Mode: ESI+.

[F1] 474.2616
very strong (> 50 %):
333.2418	67.0549 [C5H7+]
strong (15–50 %):
91.0548 [C7H7+]	81.0705 [C6H9+]	93.0703 [C7H9+]	95.0860 [C7H11+]	79.0549 [C6H7+]	105.0702 [C8H9+]	119.0857 [C9H11+]	57.0343 [C3H5O+]	55.0550 [C4H7+]	107.0860 [C8H11+]
medium (4–15 %):
121.1017 [C9H13+]	133.1015 [C10H13+]
Result: Fragments are those of a lysophosphatidylethanolamine. Mass fits LPE 18:4, C23H40NO7P, as [M+H]+. Energy setting: 27.5.

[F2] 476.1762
very strong (> 50 %):
121.0650 [C8H9O+]
strong (15–50 %):
138.0914 [C8H12NO+]
medium (4–15 %):
93.0704 [C7H9+]
weak (≤ 4 %):
91.0549	103.0543
Result: Composition C20H30NO12+; not identified further. Energy setting: 27.5.

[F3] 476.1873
very strong (> 50 %):
138.0549 [C7H8NO2+]
strong (15–50 %):
148.0604 [C5H10NO4+]	144.0655 [C6H10NO3+]	126.0551 [C6H8NO2+]	301.1393 [C13H21N2O6+]	84.0450	96.0449	168.0657 [C8H10NO3+]
medium (4–15 %):
186.0760 [C8H12NO4+]	329.1342 [C14H21N2O7+]	98.0603 [C5H8NO+]	130.0501 [C5H8NO3+]	102.0554 [C4H8NO2+]	116.0708 [C5H10NO2+]
Result: Level 3: C19H29N3O11 | [M+H]+ | (anNAM)-Ae or isomer | CC(=O)NC1C2OCC(O2)C(O)C1OC(C)C(=O)NC(C)C(=O)NC(CCC(=O)O)C(=O)O. Energy setting: 27.5.

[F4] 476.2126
very strong (> 50 %):
133.1013 [C10H13+]	105.0702 [C8H9+]	119.0858 [C9H11+]	91.0545 [C7H7+]	175.1113 [C12H15O+]
strong (15–50 %):
193.1223 [C12H17O2+]	147.1169 [C11H15+]	131.0857 [C10H11+]	93.0704 [C7H9+]	129.0699 [C10H9+]	81.0705 [C6H9+]
medium (4–15 %):
157.1013 [C12H13+]	328.0928	200.0637
Result: Ion C21H34NO11+, likely [M+NH4]+ of C21H30O11; structure open. Energy setting: 27.5.

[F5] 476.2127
very strong (> 50 %):
133.1012 [C10H13+]	105.0702 [C8H9+]	91.0547 [C7H7+]	119.0857 [C9H11+]	193.1222 [C12H17O2+]	175.1118 [C12H15O+]	93.0703 [C7H9+]
strong (15–50 %):
147.1168 [C11H15+]	131.0858 [C10H11+]	129.0699 [C10H9+]	85.0290 [C4H5O2+]	157.1012 [C12H13+]	79.0547 [C6H7+]	81.0703 [C6H9+]
Result: Ion C21H34NO11+, likely [M+NH4]+ of C21H30O11; structure open. Energy setting: 27.5.

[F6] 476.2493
very strong (> 50 %):
175.1480 [C13H19+]	105.0702 [C8H9+]	119.0857 [C9H11+]	133.1011 [C10H13+]	135.1170 [C10H15+]
strong (15–50 %):
107.0861 [C8H11+]	95.0861 [C7H11+]	93.0703 [C7H9+]	69.0341 [C4H5O+]	76.0223	81.0705 [C6H9+]
medium (4–15 %):
67.0550 [C5H7+]	55.0550 [C4H7+]	179.0490 [C13H7O+]
Result: Ion C22H38NO10+, likely [M+NH4]+ of C22H34O10; structure open. Energy setting: 27.5.

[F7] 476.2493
very strong (> 50 %):
175.1480 [C13H19+]	105.0702 [C8H9+]	119.0857 [C9H11+]	133.1011 [C10H13+]	135.1170 [C10H15+]
strong (15–50 %):
107.0861 [C8H11+]	95.0861 [C7H11+]	93.0703 [C7H9+]	69.0341 [C4H5O+]	76.0223	81.0705 [C6H9+]
medium (4–15 %):
67.0550 [C5H7+]	55.0550 [C4H7+]	179.0490 [C13H7O+]
Result: Ion C22H38NO10+, likely [M+NH4]+ of C22H34O10; structure open. Energy setting: 27.5.

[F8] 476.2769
very strong (> 50 %):
335.2571
strong (15–50 %):
67.0550 [C5H7+]	81.0706 [C6H9+]	95.0860 [C7H11+]	93.0703 [C7H9+]	79.0548 [C6H7+]
medium (4–15 %):
55.0551 [C4H7+]	57.0343 [C3H5O+]	121.1015 [C9H13+]	109.1016 [C8H13+]	69.0704 [C5H9+]	107.0863 [C8H11+]	270.7922	91.0547 [C7H7+]
Result: LPE 18:3, C23H42NO7P, [M+H]+; lysophosphatidylethanolamine by its class-specific fragments. Energy setting: 27.5.

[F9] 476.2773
very strong (> 50 %):
335.2576	67.0550 [C5H7+]	81.0707 [C6H9+]	93.0706 [C7H9+]
strong (15–50 %):
79.0551 [C6H7+]	95.0863 [C7H11+]	91.0548 [C7H7+]	107.0864 [C8H11+]	55.0550 [C4H7+]	57.0342 [C3H5O+]	69.0708 [C5H9+]	247.1770	220.0885
medium (4–15 %):
111.0458
Result: LPE 18:3, C23H42NO7P, [M+H]+; lysophosphatidylethanolamine by its class-specific fragments. Energy setting: 27.5.

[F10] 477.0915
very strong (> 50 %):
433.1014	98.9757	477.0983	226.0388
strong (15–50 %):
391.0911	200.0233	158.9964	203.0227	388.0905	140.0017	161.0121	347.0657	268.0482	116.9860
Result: No annotation. Energy setting: 27.5.

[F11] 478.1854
very strong (> 50 %):
76.0222 [C2H6NS+]	331.1322 [C14H23N2O5S+]
strong (15–50 %):
71.0862 [C5H11+]	84.0449 [C4H6NO+]	228.1051 [C11H18NO2S+]	99.0809 [C6H11O+]	179.0488	162.0219 [C5H8NO3S+]	203.0742 [C9H15O3S+]	58.9957 [C2H3S+]	107.0859 [C8H11+]	153.0912 [C9H13O2+]	313.1211	130.0501 [C5H8NO3+]
Result: Ion C19H32N3O9S+, likely [M+H]+ of C19H31N3O9S; structure open. Likely class: Carboxylic acids and derivatives. Energy setting: 27.5.
Candidates for C19H31N3O9S [M+H]+, with the chance of each: CCCCCC(=O)C(CC(=O)O)SCC(NC(=O)CCC(N)C(=O)O)C(=O)NCC(=O)O (in silico), p=5%; NC(CCC(=O)NC(CSC1CC(=O)OC1CCCCCO)C(=O)NCC(=O)O)C(=O)O (in silico), p=4%; CCCCCC(=O)CC(SCC(NC(=O)CCC(N)C(=O)O)C(=O)NCC(=O)O)C(=O)O (in silico), p=3%; something else, p=88%

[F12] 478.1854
very strong (> 50 %):
76.0221 [C2H6NS+]	331.1320 [C14H23N2O5S+]	84.0449 [C4H6NO+]
strong (15–50 %):
135.0809 [C9H11O+]	179.0489	99.0808 [C6H11O+]	107.0859 [C8H11+]	162.0226 [C5H8NO3S+]	153.0911 [C9H13O2+]	228.1046	116.0166 [C4H6NOS+]	71.0861 [C5H11+]	58.9958 [C2H3S+]
medium (4–15 %):
203.0733
Result: Ion C19H32N3O9S+, likely [M+H]+ of C19H31N3O9S; structure open. Likely class: Carboxylic acids and derivatives. Energy setting: 27.5.
Candidates for C19H31N3O9S [M+H]+, with the chance of each: CCCCCC(=O)C(CC(=O)O)SCC(NC(=O)CCC(N)C(=O)O)C(=O)NCC(=O)O (in silico), p=5%; NC(CCC(=O)NC(CSC1CC(=O)OC1CCCCCO)C(=O)NCC(=O)O)C(=O)O (in silico), p=4%; CCCCCC(=O)CC(SCC(NC(=O)CCC(N)C(=O)O)C(=O)NCC(=O)O)C(=O)O (in silico), p=3%; something else, p=88%

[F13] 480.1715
very strong (> 50 %):
121.0650 [C8H9O+]	139.0389 [C7H7O3+]	85.0290 [C4H5O2+]
strong (15–50 %):
138.0913	121.0286 [C7H5O2+]	95.0497 [C6H7O+]
medium (4–15 %):
97.0288 [C5H5O2+]	145.0496 [C6H9O4+]	69.0341 [C4H5O+]	127.0392 [C6H7O3+]	93.0702 [C7H9+]	109.0285 [C6H5O2+]	61.0291 [C2H5O2+]
weak (≤ 4 %):
84.0452
Result: Composition C19H30NO13+; not identified further. Energy setting: 27.5.

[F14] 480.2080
very strong (> 50 %):
137.0597 [C8H9O2+]	197.1168 [C11H17O3+]
strong (15–50 %):
179.1067 [C11H15O2+]	81.0704 [C6H9+]
medium (4–15 %):
85.0291 [C4H5O2+]	232.1909 [C12H26NO3+]	127.0393 [C6H7O3+]	186.1850 [C11H24NO+]	69.0342 [C4H5O+]	99.0446 [C5H7O2+]	109.0649 [C7H9O+]	81.0342 [C5H5O+]	109.0288 [C6H5O2+]	105.0189 [C3H5O4+]
Result: Ion C20H34NO12+, likely [M+NH4]+ of C20H30O12; structure open. Energy setting: 27.5.

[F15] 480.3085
very strong (> 50 %):
339.2885
strong (15–50 %):
62.0607 [C2H8NO+]	69.0705 [C5H9+]	81.0704 [C6H9+]
medium (4–15 %):
83.0862 [C6H11+]	155.0101 [C3H8O5P+]	67.0548 [C5H7+]	55.0550 [C4H7+]	265.2538 [C18H33O+]	93.0703 [C7H9+]	95.0862 [C7H11+]	308.2927	97.1017 [C7H13+]	57.0704 [C4H9+]
Result: Fragments are those of a lysophosphatidylethanolamine. Mass fits LPE 18:1, C23H46NO7P, as [M+H]+. The chain is known only by its carbons and double bonds. Energy setting: 27.5.

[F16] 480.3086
very strong (> 50 %):
339.2889
strong (15–50 %):
69.0706 [C5H9+]	81.0705 [C6H9+]	67.0550 [C5H7+]	55.0551 [C4H7+]	83.0861 [C6H11+]
medium (4–15 %):
95.0860 [C7H11+]	57.0343 [C3H5O+]	97.1017 [C7H13+]	57.0706 [C4H9+]	93.0704 [C7H9+]	121.1014 [C9H13+]	79.0547 [C6H7+]	107.0860 [C8H11+]
Result: Fragments are those of a lysophosphatidylethanolamine. Mass fits LPE 18:1, C23H46NO7P, as [M+H]+. Double-bond position and branching are not determined. Energy setting: 27.5.

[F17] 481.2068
very strong (> 50 %):
159.0804 [C11H11O+]
strong (15–50 %):
69.0342 [C4H5O+]	119.0860 [C9H11+]	121.0653 [C8H9O+]	81.0342 [C5H5O+]	85.0289 [C4H5O2+]
medium (4–15 %):
109.0288 [C6H5O2+]	177.0909 [C11H13O2+]	127.0388 [C6H7O3+]	91.0546 [C7H7+]	149.0965 [C10H13O+]	187.1476 [C14H19+]	58.0658	133.1011 [C10H13+]
Result: Composition C24H33O10+; not identified further. Energy setting: 27.5.

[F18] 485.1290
very strong (> 50 %):
147.0440 [C9H7O2+]
strong (15–50 %):
119.0493 [C8H7O+]
medium (4–15 %):
85.0289 [C4H5O2+]	91.0547 [C7H7+]	81.0341 [C5H5O+]	127.0395 [C6H7O3+]	70.0658	69.0342 [C4H5O+]	97.0291 [C5H5O2+]	109.0283 [C6H5O2+]	87.0082 [C3H3O3+]	216.9910
weak (≤ 4 %):
105.0186	159.0296
Result: Tentative composition C21H25O13+. Energy setting: 27.5.

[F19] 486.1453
very strong (> 50 %):
84.0450 [C4H6NO+]	148.0604 [C5H10NO4+]
strong (15–50 %):
130.0500 [C5H8NO3+]	102.0553 [C4H8NO2+]
Result: Tentative composition C17H28NO15+. Likely class: Carboxylic acids and derivatives. Energy setting: 27.5.

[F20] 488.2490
very strong (> 50 %):
205.1584 [C14H21O+]
strong (15–50 %):
57.0707 [C4H9+]	85.0288 [C4H5O2+]	163.1115 [C11H15O+]
medium (4–15 %):
105.0184 [C3H5O4+]	69.0341 [C4H5O+]	127.0392 [C6H7O3+]	81.0340 [C5H5O+]	109.0283 [C6H5O2+]
Result: Ion C23H38NO10+, likely [M+NH4]+ of C23H34O10; structure open. Energy setting: 27.5.

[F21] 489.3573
very strong (> 50 %):
489.3587 [C30H49O5+ (precursor)]	67.0549 [C5H7+]	81.0705 [C6H9+]	93.0703 [C7H9+]	105.0705 [C8H9+]
strong (15–50 %):
91.0544 [C7H7+]	107.0860 [C8H11+]	95.0859 [C7H11+]	119.0858 [C9H11+]	133.1012 [C10H13+]	145.1013 [C11H13+]	398.3756	328.9926	181.1005
Result: Composition C30H49O5+; not identified further. Energy setting: 27.5.

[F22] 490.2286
very strong (> 50 %):
189.1273 [C13H17O+]
strong (15–50 %):
85.0289 [C4H5O2+]	147.1168 [C11H15+]	123.1170 [C9H15+]	207.1379 [C13H19O2+]
medium (4–15 %):
145.1010 [C11H13+]	119.0857 [C9H11+]	105.0703 [C8H9+]	225.1477	133.0650 [C9H9O+]	69.0341 [C4H5O+]	81.0705 [C6H9+]	97.0290 [C5H5O2+]	127.0391 [C6H7O3+]
Result: Ion C22H36NO11+, likely [M+NH4]+ of C22H32O11; structure open. Energy setting: 27.5.

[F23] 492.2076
very strong (> 50 %):
227.1278 [C12H19O4+]	163.1116 [C11H15O+]	191.1068 [C12H15O2+]	85.0290 [C4H5O2+]
strong (15–50 %):
127.0390 [C6H7O3+]	209.1167 [C12H17O3+]	107.0857 [C8H11+]	99.0444 [C5H7O2+]	97.0287 [C5H5O2+]	109.0289 [C6H5O2+]	81.0340 [C5H5O+]	121.1014 [C9H13+]	145.1014 [C11H13+]	69.0341 [C4H5O+]
Result: Composition C21H34NO12+; not identified further. Energy setting: 27.5.

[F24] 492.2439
very strong (> 50 %):
227.1641 [C13H23O3+]	209.1531 [C13H21O2+]	85.0288 [C4H5O2+]	133.1013 [C10H13+]
strong (15–50 %):
191.1430 [C13H19O+]	109.0650 [C7H9O+]	147.1167 [C11H15+]	95.0496 [C6H7O+]	121.1018 [C9H13+]	127.0390 [C6H7O3+]	97.0288 [C5H5O2+]	69.0341 [C4H5O+]	105.0702 [C8H9+]	173.1326 [C13H17+]
Result: Ion C22H38NO11+, likely [M+NH4]+ of C22H34O11; structure open. Energy setting: 27.5.

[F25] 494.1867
very strong (> 50 %):
85.0289 [C4H5O2+]
strong (15–50 %):
145.0495 [C6H9O4+]	97.0288 [C5H5O2+]	127.0390 [C6H7O3+]	107.0496 [C7H7O+]
medium (4–15 %):
69.0341 [C4H5O+]	163.0600 [C6H11O5+]	153.0546 [C8H9O3+]	219.0654	81.0339 [C5H5O+]	61.0291 [C2H5O2+]	109.0285 [C6H5O2+]	91.0395 [C3H7O3+]	173.0600
Result: Level 3: related to the [M+NH4]+ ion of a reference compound, C=CCc1ccc(OC2OC(COC3OC(CO)C(O)C(O)C3O)C(O)C(O)C2O)c(O)c1, with +O -CH2 (+1.9793 Da). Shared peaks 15, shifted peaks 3. That gives C20H28O13 ([M+NH4]+). Treat the relationship as a lead only. Energy setting: 27.5.

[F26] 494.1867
very strong (> 50 %):
85.0290 [C4H5O2+]
strong (15–50 %):
107.0497 [C7H7O+]	145.0495 [C6H9O4+]	127.0390 [C6H7O3+]	69.0342 [C4H5O+]	97.0290 [C5H5O2+]
medium (4–15 %):
163.0604 [C6H11O5+]	173.0599 [C11H9O2+]	219.0651 [C12H11O4+]	109.0281 [C6H5O2+]	177.0513	187.9320	398.1196	314.0454
Result: Ion C20H32NO13+, likely [M+NH4]+ of C20H28O13; structure open. Likely class: Organooxygen compounds. Energy setting: 27.5.

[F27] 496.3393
very strong (> 50 %):
104.1073 [C5H14NO+]	184.0733 [C5H15NO4P+]	86.0970 [C5H12N+]
strong (15–50 %):
124.9999 [C2H6O4P+]	496.3381 [C24H51NO7P+ (precursor)]	60.0815 [C3H10N+]
medium (4–15 %):
71.0736
weak (≤ 4 %):
98.9843	58.0660
Result: Fragments are those of a lysophosphatidylcholine. Mass fits LPC 16:0, C24H50NO7P, as [M+H]+. Energy setting: 27.5.

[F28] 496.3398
very strong (> 50 %):
184.0733 [C5H15NO4P+]
strong (15–50 %):
86.0970 [C5H12N+]	124.9999 [C2H6O4P+]
medium (4–15 %):
60.0816 [C3H10N+]	71.0736	104.1073 [C5H14NO+]
Result: [M+H]+ of LPC 16:0, C24H50NO7P (rule-based lipid annotation). Energy setting: 27.5.

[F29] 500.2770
very strong (> 50 %):
67.0549 [C5H7+]	91.0547 [C7H7+]	93.0701 [C7H9+]	359.2567	238.1019	307.8006	79.0550 [C6H7+]
Result: LPE 20:5, C25H42NO7P, [M+H]+; lysophosphatidylethanolamine by its class-specific fragments. Energy setting: 27.5.

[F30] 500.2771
very strong (> 50 %):
359.2581 [C23H35O3+]	67.0549 [C5H7+]	91.0546 [C7H7+]	93.0704 [C7H9+]
strong (15–50 %):
79.0550 [C6H7+]	105.0705 [C8H9+]	55.0550 [C4H7+]	95.0858 [C7H11+]	117.0701 [C9H9+]	328.2650 [C22H34NO+]	392.0580	57.0342 [C3H5O+]	81.0705 [C6H9+]	136.9022
Result: LPE 20:5, C25H42NO7P, [M+H]+; lysophosphatidylethanolamine by its class-specific fragments. Double-bond position and branching are not determined. Energy setting: 27.5.

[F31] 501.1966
very strong (> 50 %):
253.1432 [C14H21O4+]
strong (15–50 %):
235.1329 [C14H19O3+]	175.1118 [C12H15O+]	105.0703 [C8H9+]
medium (4–15 %):
147.1169 [C11H15+]	133.1011 [C10H13+]	157.1012 [C12H13+]	171.1165 [C13H15+]	119.0860 [C9H11+]	91.0546 [C7H7+]	217.1208	129.0698 [C10H9+]	189.1277 [C13H17O+]	93.0703 [C7H9+]
Result: Ion C23H33O12+, likely [M+H]+ of C23H32O12; structure open. Energy setting: 27.5.

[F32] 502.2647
very strong (> 50 %):
81.0703 [C6H9+]	107.0859	121.1013 [C9H13+]	219.1744 [C15H23O+]	201.1640 [C15H21+]	159.1171 [C12H15+]	145.1011 [C11H13+]	95.0860 [C7H11+]	119.0861	133.1008 [C10H13+]	131.0871 [C7H12FO+]
strong (15–50 %):
69.0704 [C5H9+]	105.0698 [C8H9+]	225.9060
Result: C23H35F3N5O4+ fits the precursor and fragments; [M+H]+ of C23H34F3N5O4. Structure not assigned. Energy setting: 27.5.

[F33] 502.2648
very strong (> 50 %):
201.1641 [C15H21+]	145.1011 [C11H13+]
strong (15–50 %):
159.1176 [C12H15+]	85.0293 [C4H5O2+]	121.1019 [C9H13+]	119.0863 [C9H11+]	107.0863 [C8H11+]	105.0701 [C8H9+]	95.0862 [C7H11+]	127.0391 [C6H7O3+]	81.0343 [C5H5O+]	81.0708 [C6H9+]	133.1016 [C10H13+]
medium (4–15 %):
131.0861 [C10H11+]
Result: Ion C24H40NO10+, likely [M+NH4]+ of C24H36O10; structure open. Energy setting: 27.5.

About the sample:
Organism listed for the study: Physcomitrium patens
Acquired on: Q Exactive
Data set: Reference metabolome of Physcomitrium patens, several tissues, redundant spectra removed
